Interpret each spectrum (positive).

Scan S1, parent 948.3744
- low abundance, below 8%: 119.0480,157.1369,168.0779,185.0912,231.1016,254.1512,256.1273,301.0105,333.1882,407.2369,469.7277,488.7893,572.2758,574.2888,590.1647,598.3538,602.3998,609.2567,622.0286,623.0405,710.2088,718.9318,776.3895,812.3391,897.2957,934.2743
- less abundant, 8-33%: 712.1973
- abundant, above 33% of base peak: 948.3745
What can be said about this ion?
No confident match or formula. Eluted at 398 s.

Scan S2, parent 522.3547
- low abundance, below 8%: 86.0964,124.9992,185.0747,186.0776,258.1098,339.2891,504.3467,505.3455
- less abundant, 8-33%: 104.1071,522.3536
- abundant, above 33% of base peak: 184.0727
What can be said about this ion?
lysophosphatidylcholine; LPC 18:1; C26H52NO7P; [M+H]+. Eluted at 401 s.
Annotated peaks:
m/z 104.1071 C5H14NO+
m/z 184.0727 C5H15NO4P+
m/z 339.2891 C21H39O3+
m/z 522.3536 C26H53NO7P+ precursor

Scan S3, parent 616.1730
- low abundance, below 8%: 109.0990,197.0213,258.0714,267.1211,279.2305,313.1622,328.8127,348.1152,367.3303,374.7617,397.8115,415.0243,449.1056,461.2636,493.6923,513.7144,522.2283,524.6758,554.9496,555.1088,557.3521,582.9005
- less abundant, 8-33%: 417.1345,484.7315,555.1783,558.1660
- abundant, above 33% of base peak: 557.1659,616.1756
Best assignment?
No annotation. Eluted at 407 s.

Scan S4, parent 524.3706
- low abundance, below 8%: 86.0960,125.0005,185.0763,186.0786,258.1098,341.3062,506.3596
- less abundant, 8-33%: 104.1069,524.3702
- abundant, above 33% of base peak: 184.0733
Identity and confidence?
lysophosphatidylcholine; LPC 18:0; C26H54NO7P; [M+H]+. Eluted at 432 s.
Annotated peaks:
m/z 104.1069 C5H14NO+
m/z 125.0005 C2H6O4P+
m/z 184.0733 C5H15NO4P+
m/z 506.3596 C26H53NO6P+ loss of H2O
m/z 524.3702 C26H55NO7P+ precursor

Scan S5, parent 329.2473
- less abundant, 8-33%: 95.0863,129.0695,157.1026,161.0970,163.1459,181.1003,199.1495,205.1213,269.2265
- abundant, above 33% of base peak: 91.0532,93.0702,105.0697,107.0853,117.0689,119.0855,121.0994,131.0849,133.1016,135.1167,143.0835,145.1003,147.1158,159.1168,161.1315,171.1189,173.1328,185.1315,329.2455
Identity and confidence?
The ion is C22H33O2+. (p = 1.00). Eluted at 467 s.
Annotated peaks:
m/z 91.0532 C7H7+
m/z 93.0702 C7H9+
m/z 95.0863 C7H11+
m/z 105.0697 C8H9+
m/z 107.0853 C8H11+
m/z 117.0689 C9H9+
m/z 119.0855 C9H11+
m/z 129.0695 C10H9+
m/z 131.0849 C10H11+
m/z 133.1016 C10H13+
m/z 135.1167 C10H15+
m/z 145.1003 C11H13+
m/z 147.1158 C11H15+
m/z 159.1168 C12H15+
m/z 161.1315 C12H17+
m/z 173.1328 C13H17+
m/z 185.1315 C14H17+
m/z 205.1213 C13H17O2+
m/z 269.2265 C20H29+ loss of C2H4O2
m/z 329.2455 C22H33O2+ precursor

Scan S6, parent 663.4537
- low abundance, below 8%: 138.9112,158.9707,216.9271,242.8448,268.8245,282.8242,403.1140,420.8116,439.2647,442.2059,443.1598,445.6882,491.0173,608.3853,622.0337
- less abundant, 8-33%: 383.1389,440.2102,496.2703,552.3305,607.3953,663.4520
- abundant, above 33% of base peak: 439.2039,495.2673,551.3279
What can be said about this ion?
C42H63O4P, seen as [M+H]+. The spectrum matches Tris(2,4-di-tert-butylphenyl)phosphate, CC(C)(C)c1ccc(OP(=O)(Oc2ccc(C(C)(C)C)cc2C(C)(C)C)Oc2ccc(C(C)(C)C)cc2C(C)(C)C)c(C(C)(C)C)c1 (MSI level 2). Eluted at 645 s.
Annotated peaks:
m/z 383.1389 C22H24O4P+
m/z 439.2039 C26H32O4P+
m/z 551.3279 C34H48O4P+
m/z 663.4520 C42H64O4P+ precursor

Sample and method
Species: Mus musculus
Acquired on: impact
Extract: methanol-water (1:1)
Material: caecum tissue
Method: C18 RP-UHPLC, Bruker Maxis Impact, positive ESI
Health: healthy
Project: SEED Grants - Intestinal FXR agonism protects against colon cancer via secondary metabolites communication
Tags: SEED Grants, Mouse, GNPS, Metabolomics
Accession: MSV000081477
